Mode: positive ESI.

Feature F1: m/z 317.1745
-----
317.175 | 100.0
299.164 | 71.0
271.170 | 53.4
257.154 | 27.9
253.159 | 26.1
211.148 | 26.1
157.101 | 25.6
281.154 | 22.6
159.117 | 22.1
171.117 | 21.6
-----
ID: Ion C19H25O4+, likely [M+H]+ of C19H24O4; structure open. RT 9.3 min.
Peak assignments: 157.101 C12H13+ | 159.117 C12H15+ | 171.117 C13H15+ | 211.148 C16H19+ | 253.159 C18H21O+ loss of CH2O2 + H2O | 257.154 C17H21O2+ loss of C2H4O2 | 271.170 C18H23O2+ loss of CH2O2 | 281.154 C19H21O2+ loss of 2 H2O | 299.164 C19H23O3+ loss of H2O | 317.175 C19H25O4+ precursor

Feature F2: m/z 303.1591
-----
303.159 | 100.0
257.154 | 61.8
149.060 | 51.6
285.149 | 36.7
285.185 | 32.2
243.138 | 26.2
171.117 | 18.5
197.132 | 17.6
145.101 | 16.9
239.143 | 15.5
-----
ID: Composition C18H23O4+; not identified further. RT 9.3 min.
Peak assignments: 145.101 C11H13+ | 149.060 C9H9O2+ | 171.117 C13H15+ | 197.132 C15H17+ | 239.143 C17H19O+ loss of CH2O2 + H2O | 243.138 C16H19O2+ loss of C2H4O2 | 257.154 C17H21O2+ loss of CH2O2 | 285.149 C18H21O3+ loss of H2O | 303.159 C18H23O4+ precursor

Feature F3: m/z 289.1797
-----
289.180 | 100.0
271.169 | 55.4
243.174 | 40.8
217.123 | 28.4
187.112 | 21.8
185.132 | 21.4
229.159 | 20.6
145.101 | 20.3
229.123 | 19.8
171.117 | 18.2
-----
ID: Composition C18H25O3+; not identified further. RT 9.3 min.
Peak assignments: 145.101 C11H13+ | 171.117 C13H15+ | 185.132 C14H17+ | 187.112 C13H15O+ | 217.123 C14H17O2+ loss of C4H8O | 229.123 C15H17O2+ loss of C3H8O | 229.159 C16H21O+ loss of C2H4O2 | 243.174 C17H23O+ loss of CH2O2 | 271.169 C18H23O2+ loss of H2O | 289.180 C18H25O3+ precursor

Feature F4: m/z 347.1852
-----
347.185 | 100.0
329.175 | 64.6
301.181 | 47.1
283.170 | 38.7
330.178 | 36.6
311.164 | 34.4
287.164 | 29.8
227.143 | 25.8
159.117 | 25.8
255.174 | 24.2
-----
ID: Composition C20H27O5+; not identified further. RT 9.3 min.
Peak assignments: 159.117 C12H15+ | 255.174 C18H23O+ loss of C2H4O4 | 283.170 C19H23O2+ loss of CH2O2 + H2O | 301.181 C19H25O3+ loss of CH2O2 | 329.175 C20H25O4+ loss of H2O | 347.185 C20H27O5+ precursor

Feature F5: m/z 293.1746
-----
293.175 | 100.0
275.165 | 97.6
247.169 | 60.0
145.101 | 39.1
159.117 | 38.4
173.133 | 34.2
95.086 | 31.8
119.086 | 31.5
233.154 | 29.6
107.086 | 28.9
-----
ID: Composition C17H25O4+; not identified further. RT 9.3 min.
Peak assignments: 95.086 C7H11+ | 107.086 C8H11+ | 119.086 C9H11+ | 145.101 C11H13+ | 159.117 C12H15+ | 173.133 C13H17+ | 233.154 C15H21O2+ loss of C2H4O2 | 275.165 C17H23O3+ loss of H2O | 293.175 C17H25O4+ precursor

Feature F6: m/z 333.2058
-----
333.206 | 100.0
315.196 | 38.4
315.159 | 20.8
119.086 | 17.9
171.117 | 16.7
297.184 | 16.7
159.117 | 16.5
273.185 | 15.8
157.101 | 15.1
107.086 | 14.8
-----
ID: Composition C20H29O4+; not identified further. RT 9.4 min.
Peak assignments: 107.086 C8H11+ | 119.086 C9H11+ | 157.101 C12H13+ | 159.117 C12H15+ | 171.117 C13H15+ | 315.196 C20H27O3+ loss of H2O | 333.206 C20H29O4+ precursor

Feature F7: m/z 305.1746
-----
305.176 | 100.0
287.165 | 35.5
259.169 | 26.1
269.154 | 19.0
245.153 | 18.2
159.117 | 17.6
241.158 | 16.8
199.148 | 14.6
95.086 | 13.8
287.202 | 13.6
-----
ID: Composition C18H25O4+; not identified further. RT 9.4 min.
Peak assignments: 95.086 C7H11+ | 159.117 C12H15+ | 199.148 C15H19+ | 259.169 C17H23O2+ loss of CH2O2 | 269.154 C18H21O2+ loss of 2 H2O | 287.165 C18H23O3+ loss of H2O | 305.176 C18H25O4+ precursor

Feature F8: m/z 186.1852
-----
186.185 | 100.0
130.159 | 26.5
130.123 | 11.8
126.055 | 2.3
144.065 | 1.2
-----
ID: Ion C11H24NO+, likely [M+H]+ of C11H23NO; structure open. Likely class: Carboxylic acids and derivatives. RT 9.4 min.
Peak assignments: 130.123 C7H16NO+ loss of C4H8 | 130.159 C8H20N+ loss of C3H4O | 186.185 C11H24NO+ precursor
Structure candidates for C11H23NO [M+H]+, most likely first: N,N-dibutylpropanamide, CCCCN(CCCC)C(=O)CC (31%) | other (69%)

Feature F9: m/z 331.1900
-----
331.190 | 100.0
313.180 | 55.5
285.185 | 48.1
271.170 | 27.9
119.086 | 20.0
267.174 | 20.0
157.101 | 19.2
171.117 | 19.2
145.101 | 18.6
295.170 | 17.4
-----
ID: Composition C20H27O4+; not identified further. RT 9.5 min.
Peak assignments: 119.086 C9H11+ | 145.101 C11H13+ | 157.101 C12H13+ | 171.117 C13H15+ | 267.174 C19H23O+ loss of CH2O2 + H2O | 271.170 C18H23O2+ loss of C2H4O2 | 285.185 C19H25O2+ loss of CH2O2 | 295.170 C20H23O2+ loss of 2 H2O | 313.180 C20H25O3+ loss of H2O | 331.190 C20H27O4+ precursor

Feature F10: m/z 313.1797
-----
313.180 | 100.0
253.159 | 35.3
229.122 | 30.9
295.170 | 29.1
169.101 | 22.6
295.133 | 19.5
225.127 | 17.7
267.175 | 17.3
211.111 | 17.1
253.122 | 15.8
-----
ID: Composition C20H25O3+; not identified further. RT 9.5 min.
Peak assignments: 169.101 C13H13+ | 225.127 C16H17O+ loss of C4H8O2 | 253.159 C18H21O+ loss of C2H4O2 | 267.175 C19H23O+ loss of CH2O2 | 295.170 C20H23O2+ loss of H2O | 313.180 C20H25O3+ precursor

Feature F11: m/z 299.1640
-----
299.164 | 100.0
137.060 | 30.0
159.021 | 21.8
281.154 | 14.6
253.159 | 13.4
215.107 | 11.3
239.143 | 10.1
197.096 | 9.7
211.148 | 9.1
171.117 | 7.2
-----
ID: Composition C19H23O3+; not identified further. RT 9.5 min.
Peak assignments: 137.060 C8H9O2+ | 171.117 C13H15+ | 197.096 C14H13O+ | 211.148 C16H19+ loss of C3H4O3 | 215.107 C14H15O2+ loss of C5H8O | 253.159 C18H21O+ loss of CH2O2 | 281.154 C19H21O2+ loss of H2O | 299.164 C19H23O3+ precursor

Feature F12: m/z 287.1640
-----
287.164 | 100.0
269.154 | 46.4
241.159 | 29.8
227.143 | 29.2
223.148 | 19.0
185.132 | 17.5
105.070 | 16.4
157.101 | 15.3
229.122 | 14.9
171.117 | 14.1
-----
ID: Composition C18H23O3+; not identified further. RT 9.5 min.
Peak assignments: 105.070 C8H9+ | 157.101 C12H13+ | 171.117 C13H15+ | 185.132 C14H17+ | 223.148 C17H19+ loss of CH2O2 + H2O | 227.143 C16H19O+ loss of C2H4O2 | 229.122 C15H17O2+ loss of C3H6O | 241.159 C17H21O+ loss of CH2O2 | 269.154 C18H21O2+ loss of H2O | 287.164 C18H23O3+ precursor

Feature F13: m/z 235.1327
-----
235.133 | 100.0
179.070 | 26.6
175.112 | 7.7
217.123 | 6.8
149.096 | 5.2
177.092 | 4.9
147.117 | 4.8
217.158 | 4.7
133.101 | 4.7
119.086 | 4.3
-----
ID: Composition C14H19O3+; not identified further. RT 9.5 min.
Peak assignments: 119.086 C9H11+ | 133.101 C10H13+ | 147.117 C11H15+ loss of C3H4O3 | 149.096 C10H13O+ loss of C4H6O2 | 175.112 C12H15O+ loss of C2H4O2 | 177.092 C11H13O2+ loss of C3H6O | 179.070 C10H11O3+ loss of C4H8 | 217.123 C14H17O2+ loss of H2O | 235.133 C14H19O3+ precursor

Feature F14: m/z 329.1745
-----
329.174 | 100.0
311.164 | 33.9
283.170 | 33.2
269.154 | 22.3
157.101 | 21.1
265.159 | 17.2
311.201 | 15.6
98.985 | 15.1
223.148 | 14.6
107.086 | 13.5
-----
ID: Composition C20H25O4+; not identified further. RT 9.5 min.
Peak assignments: 107.086 C8H11+ | 157.101 C12H13+ | 265.159 C19H21O+ loss of CH2O2 + H2O | 269.154 C18H21O2+ loss of C2H4O2 | 283.170 C19H23O2+ loss of CH2O2 | 311.164 C20H23O3+ loss of H2O | 329.174 C20H25O4+ precursor

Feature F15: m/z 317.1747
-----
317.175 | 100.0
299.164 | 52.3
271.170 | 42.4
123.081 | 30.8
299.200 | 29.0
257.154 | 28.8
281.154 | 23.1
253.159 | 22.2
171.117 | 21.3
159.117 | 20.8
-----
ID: Composition C19H25O4+; not identified further. RT 9.5 min.
Peak assignments: 123.081 C8H11O+ | 159.117 C12H15+ | 171.117 C13H15+ | 253.159 C18H21O+ loss of CH2O2 + H2O | 257.154 C17H21O2+ loss of C2H4O2 | 271.170 C18H23O2+ loss of CH2O2 | 281.154 C19H21O2+ loss of 2 H2O | 299.164 C19H23O3+ loss of H2O | 317.175 C19H25O4+ precursor

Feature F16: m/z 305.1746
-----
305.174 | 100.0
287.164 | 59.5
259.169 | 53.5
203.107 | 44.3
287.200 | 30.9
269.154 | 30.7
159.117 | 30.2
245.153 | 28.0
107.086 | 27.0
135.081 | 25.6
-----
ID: Composition C18H25O4+; not identified further. RT 9.6 min.
Peak assignments: 107.086 C8H11+ | 135.081 C9H11O+ | 159.117 C12H15+ | 203.107 C13H15O2+ | 259.169 C17H23O2+ loss of CH2O2 | 269.154 C18H21O2+ loss of 2 H2O | 287.164 C18H23O3+ loss of H2O | 305.174 C18H25O4+ precursor

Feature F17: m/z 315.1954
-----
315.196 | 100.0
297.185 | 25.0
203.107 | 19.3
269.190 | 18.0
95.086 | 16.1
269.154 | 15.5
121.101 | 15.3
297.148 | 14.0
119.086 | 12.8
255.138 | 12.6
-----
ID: Composition C20H27O3+; not identified further. RT 9.6 min.
Peak assignments: 95.086 C7H11+ | 119.086 C9H11+ | 121.101 C9H13+ | 203.107 C13H15O2+ | 269.154 C18H21O2+ loss of C2H6O | 297.185 C20H25O2+ loss of H2O | 315.196 C20H27O3+ precursor

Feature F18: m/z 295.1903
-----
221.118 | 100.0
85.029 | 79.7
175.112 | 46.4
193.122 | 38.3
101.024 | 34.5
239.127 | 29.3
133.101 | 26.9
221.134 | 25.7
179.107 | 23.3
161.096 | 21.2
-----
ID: Ion C17H27O4+, likely [M+H]+ of C17H26O4; structure open. RT 9.7 min.
Peak assignments: 85.029 C4H5O2+ | 101.024 C4H5O3+ | 133.101 C10H13+ | 161.096 C11H13O+ | 175.112 C12H15O+ | 179.107 C11H15O2+ | 193.122 C12H17O2+ | 221.118 C13H17O3+ loss of C4H10O

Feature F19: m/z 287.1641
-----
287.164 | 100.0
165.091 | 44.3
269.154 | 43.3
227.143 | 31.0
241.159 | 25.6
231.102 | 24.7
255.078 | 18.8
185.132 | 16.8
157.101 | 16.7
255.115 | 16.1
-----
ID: Composition C18H23O3+; not identified further. RT 9.9 min.
Peak assignments: 157.101 C12H13+ | 165.091 C10H13O2+ | 185.132 C14H17+ | 227.143 C16H19O+ loss of C2H4O2 | 231.102 C14H15O3+ loss of C4H8 | 269.154 C18H21O2+ loss of H2O | 287.164 C18H23O3+ precursor

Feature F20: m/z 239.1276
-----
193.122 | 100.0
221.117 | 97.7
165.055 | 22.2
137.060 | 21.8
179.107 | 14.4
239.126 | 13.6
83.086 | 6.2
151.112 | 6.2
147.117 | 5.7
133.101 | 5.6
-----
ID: Ion C13H19O4+, likely [M+H]+ of C13H18O4; structure open. RT 9.9 min.
Peak assignments: 83.086 C6H11+ | 133.101 C10H13+ | 137.060 C8H9O2+ | 147.117 C11H15+ loss of C2H4O4 | 151.112 C10H15O+ loss of C3H4O3 | 165.055 C9H9O3+ loss of C4H10O | 179.107 C11H15O2+ loss of C2H4O2 | 193.122 C12H17O2+ loss of CH2O2 | 239.126 C13H19O4+ precursor

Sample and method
Source given for the study: environmental samples
Mass spectrometer: Q Exactive
Preparation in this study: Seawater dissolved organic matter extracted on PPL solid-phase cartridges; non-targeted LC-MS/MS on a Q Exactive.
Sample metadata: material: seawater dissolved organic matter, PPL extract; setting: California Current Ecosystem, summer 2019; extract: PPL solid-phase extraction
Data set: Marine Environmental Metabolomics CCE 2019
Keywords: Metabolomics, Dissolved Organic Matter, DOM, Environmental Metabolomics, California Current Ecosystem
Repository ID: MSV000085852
